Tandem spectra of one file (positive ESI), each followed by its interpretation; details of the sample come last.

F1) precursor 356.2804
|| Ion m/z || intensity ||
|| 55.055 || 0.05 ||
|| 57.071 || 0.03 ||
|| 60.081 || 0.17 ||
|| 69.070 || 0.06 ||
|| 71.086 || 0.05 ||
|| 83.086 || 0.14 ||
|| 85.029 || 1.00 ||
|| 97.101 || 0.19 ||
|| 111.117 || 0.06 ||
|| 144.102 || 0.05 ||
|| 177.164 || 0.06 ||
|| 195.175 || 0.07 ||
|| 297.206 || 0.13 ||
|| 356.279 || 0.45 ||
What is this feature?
[M+H]+ of CAR 13:1, C20H37NO4 (rule-based lipid annotation). Double-bond position and branching are not determined.
Peak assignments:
356.279: precursor
297.206: C17H29O4+ (C3H9N lost)
195.175: C13H23O+
177.164: C13H21+
144.102: C7H14NO2+
111.117: C8H15+
97.101: C7H13+
85.029: C4H5O2+
83.086: C6H11+
71.086: C5H11+
69.070: C5H9+
60.081: C3H10N+
55.055: C4H7+

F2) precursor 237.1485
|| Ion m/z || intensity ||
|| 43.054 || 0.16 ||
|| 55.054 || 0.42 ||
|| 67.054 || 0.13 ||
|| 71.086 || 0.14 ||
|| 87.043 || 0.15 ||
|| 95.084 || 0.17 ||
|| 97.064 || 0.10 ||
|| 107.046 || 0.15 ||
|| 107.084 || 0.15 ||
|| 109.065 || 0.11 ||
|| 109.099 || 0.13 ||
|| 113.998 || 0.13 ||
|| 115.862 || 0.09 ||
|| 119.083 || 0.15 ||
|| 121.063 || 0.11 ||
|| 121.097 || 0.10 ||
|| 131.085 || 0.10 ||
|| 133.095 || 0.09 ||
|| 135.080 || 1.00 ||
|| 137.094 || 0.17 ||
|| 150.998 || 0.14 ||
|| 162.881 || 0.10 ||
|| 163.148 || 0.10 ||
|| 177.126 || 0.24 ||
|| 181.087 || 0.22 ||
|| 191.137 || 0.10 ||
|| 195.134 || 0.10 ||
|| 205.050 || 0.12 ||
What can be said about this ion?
The ion is C14H21O3+. Confidence 0.96.
Possible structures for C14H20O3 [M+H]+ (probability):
CC(=O)C=CC1(C)C(=O)C2(CCC1(C)C)CO2, p=0.08
COC(=O)C1CCC2(C)C=CC(=O)C(C)C2C1, p=0.03
Cc1c2oc(c1C)CCC(=O)OCCCCC2, p=0.03
not listed, p=0.86
Peak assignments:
181.087: C10H13O3+ (C4H8 lost)
163.148: C12H19+ (C2H2O3 lost)
135.080: C9H11O+
131.085: C10H11+
109.065: C7H9O+
87.043: C4H7O2+
71.086: C5H11+
67.054: C5H7+
55.054: C4H7+
43.054: C3H7+

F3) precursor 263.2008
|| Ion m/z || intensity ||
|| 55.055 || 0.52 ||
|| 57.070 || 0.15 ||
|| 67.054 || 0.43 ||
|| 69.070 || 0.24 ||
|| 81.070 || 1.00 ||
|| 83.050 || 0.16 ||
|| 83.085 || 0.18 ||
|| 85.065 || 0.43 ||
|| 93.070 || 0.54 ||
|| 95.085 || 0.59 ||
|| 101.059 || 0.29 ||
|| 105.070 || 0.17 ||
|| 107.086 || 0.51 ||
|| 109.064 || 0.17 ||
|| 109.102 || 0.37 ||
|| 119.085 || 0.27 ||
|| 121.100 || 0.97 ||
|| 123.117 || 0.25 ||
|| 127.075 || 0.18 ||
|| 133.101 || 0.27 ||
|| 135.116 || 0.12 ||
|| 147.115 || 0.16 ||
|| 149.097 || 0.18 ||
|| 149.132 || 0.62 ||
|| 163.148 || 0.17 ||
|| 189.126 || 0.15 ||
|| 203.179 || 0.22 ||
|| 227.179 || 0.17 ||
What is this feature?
The ion is C17H27O2+. Confidence 1.00.
Peak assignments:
227.179: C17H23+ (2 H2O lost)
203.179: C15H23+ (C2H4O2 lost)
163.148: C12H19+
149.132: C11H17+
149.097: C10H13O+
135.116: C10H15+
133.101: C10H13+
127.075: C7H11O2+
123.117: C9H15+
121.100: C9H13+
119.085: C9H11+
109.102: C8H13+
109.064: C7H9O+
107.086: C8H11+
105.070: C8H9+
101.059: C5H9O2+
95.085: C7H11+
93.070: C7H9+
85.065: C5H9O+
83.085: C6H11+
81.070: C6H9+
69.070: C5H9+
67.054: C5H7+
57.070: C4H9+
55.055: C4H7+

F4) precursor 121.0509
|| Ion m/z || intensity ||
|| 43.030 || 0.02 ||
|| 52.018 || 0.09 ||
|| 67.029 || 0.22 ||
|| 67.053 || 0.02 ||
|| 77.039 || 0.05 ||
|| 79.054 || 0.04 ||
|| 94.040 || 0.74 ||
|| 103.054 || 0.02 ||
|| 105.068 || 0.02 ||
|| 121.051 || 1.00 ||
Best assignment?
Purine, C5H4N4, [M+H]+, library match (level 2). SMILES c1ncc2nc[nH]c2n1. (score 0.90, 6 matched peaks).
Peak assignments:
121.051: precursor
94.040: C4H4N3+ (HCN lost)
67.029: C3H3N2+ (C2H2N2 lost)
52.018: C3H2N+ (C2H3N3 lost)

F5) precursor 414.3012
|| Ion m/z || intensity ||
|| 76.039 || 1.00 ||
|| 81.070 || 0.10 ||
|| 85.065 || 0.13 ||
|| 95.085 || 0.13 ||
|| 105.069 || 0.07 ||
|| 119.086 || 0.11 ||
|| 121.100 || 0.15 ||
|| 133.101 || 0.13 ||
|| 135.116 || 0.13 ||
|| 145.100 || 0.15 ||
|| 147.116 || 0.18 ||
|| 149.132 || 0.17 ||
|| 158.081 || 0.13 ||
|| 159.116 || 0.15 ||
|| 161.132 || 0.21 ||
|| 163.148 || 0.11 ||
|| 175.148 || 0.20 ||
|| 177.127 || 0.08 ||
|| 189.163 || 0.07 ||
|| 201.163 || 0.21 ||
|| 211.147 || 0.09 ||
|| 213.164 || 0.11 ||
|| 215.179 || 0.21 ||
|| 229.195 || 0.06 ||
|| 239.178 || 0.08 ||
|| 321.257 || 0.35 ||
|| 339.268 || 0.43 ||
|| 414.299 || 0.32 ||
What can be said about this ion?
[M+H-2H2O]+, C26H43NO5, CC(CCC(=O)NCC(=O)O)C1CCC2C3C(O)CC4CC(O)CCC4(C)C3CCC12C, Glycoursodeoxycholic acid [level 2].
Peak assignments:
414.299: precursor
339.268: C24H35O+ (C2H5NO2 lost)
321.257: C24H33+ (C2H7NO3 lost)
229.195: C17H25+
215.179: C16H23+
213.164: C16H21+
211.147: C16H19+
201.163: C15H21+
189.163: C14H21+
177.127: C12H17O+
175.148: C13H19+
163.148: C12H19+
161.132: C12H17+
159.116: C12H15+
158.081: C7H12NO3+
149.132: C11H17+
147.116: C11H15+
135.116: C10H15+
133.101: C10H13+
121.100: C9H13+
119.086: C9H11+
105.069: C8H9+
95.085: C7H11+
85.065: C5H9O+
81.070: C6H9+
76.039: C2H6NO2+

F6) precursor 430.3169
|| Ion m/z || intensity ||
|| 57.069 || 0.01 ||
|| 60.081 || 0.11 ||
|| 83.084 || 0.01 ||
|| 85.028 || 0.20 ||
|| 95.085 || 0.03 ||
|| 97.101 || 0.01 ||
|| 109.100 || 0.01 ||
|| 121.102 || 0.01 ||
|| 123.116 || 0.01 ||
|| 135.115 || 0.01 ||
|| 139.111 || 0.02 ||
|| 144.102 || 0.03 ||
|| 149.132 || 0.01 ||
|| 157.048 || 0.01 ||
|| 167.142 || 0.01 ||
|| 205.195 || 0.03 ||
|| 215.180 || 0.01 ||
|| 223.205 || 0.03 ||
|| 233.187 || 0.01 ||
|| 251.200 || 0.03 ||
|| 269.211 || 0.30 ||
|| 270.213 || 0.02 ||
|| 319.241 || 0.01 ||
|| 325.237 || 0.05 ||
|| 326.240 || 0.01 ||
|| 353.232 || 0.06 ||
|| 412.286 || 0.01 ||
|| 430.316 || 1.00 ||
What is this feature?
Lipid: CAR 16:1;O2 (C23H43NO6, [M+H]+). The places of the oxygens and of any double bond are not determined.
Peak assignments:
430.316: precursor
353.232: C20H33O5+ (C3H11NO lost)
325.237: C19H33O4+
269.211: C16H29O3+
251.200: C16H27O2+
223.205: C15H27O+
205.195: C15H25+
144.102: C7H14NO2+
139.111: C9H15O+
95.085: C7H11+
85.028: C4H5O2+
60.081: C3H10N+

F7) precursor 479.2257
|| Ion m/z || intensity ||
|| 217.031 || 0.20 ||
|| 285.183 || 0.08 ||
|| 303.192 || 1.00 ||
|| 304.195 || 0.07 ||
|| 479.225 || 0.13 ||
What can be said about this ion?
C23H36NaO9+; most likely C23H36O9 as [M+Na]+. No structure assigned. Confidence 0.99.
Peak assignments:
479.225: precursor
303.192: C17H28NaO3+
285.183: C17H26NaO2+
217.031: C6H10NaO7+

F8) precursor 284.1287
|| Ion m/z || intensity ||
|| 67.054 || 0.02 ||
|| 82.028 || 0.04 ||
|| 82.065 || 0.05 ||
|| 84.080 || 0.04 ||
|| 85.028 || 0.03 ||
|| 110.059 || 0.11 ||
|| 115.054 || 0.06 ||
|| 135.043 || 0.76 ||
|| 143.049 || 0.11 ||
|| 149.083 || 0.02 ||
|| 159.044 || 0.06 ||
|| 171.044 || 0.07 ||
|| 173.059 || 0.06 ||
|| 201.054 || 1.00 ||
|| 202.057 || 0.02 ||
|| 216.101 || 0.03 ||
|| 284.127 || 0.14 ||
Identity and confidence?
Level 3: related to the [M+H]+ ion of Piperine, O=C(C=CC=Cc1ccc2c(c1)OCO2)N1CCCCC1, with -H2 (-2.0157 Da). (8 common, 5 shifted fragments) That gives C17H17NO3 ([M+H]+). Suggests two fewer hydrogens (one more ring or double bond). Treat the relationship as a lead only. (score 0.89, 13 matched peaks).
Peak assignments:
284.127: precursor
216.101: C13H14NO2+ (C4H4O lost)
201.054: C12H9O3+ (C5H9N lost)
173.059: C11H9O2+
171.044: C11H7O2+
159.044: C10H7O2+
143.049: C10H7O+
135.043: C8H7O2+
115.054: C9H7+
110.059: C6H8NO+
84.080: C5H10N+
82.065: C5H8N+
67.054: C5H7+

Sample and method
Organism: Homo sapiens
Acquired on: 6545 Q-TOF LC/MS
Dose: 40 uL injection
Project: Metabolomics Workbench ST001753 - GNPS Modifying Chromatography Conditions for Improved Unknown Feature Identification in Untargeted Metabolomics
Keywords: GNPS
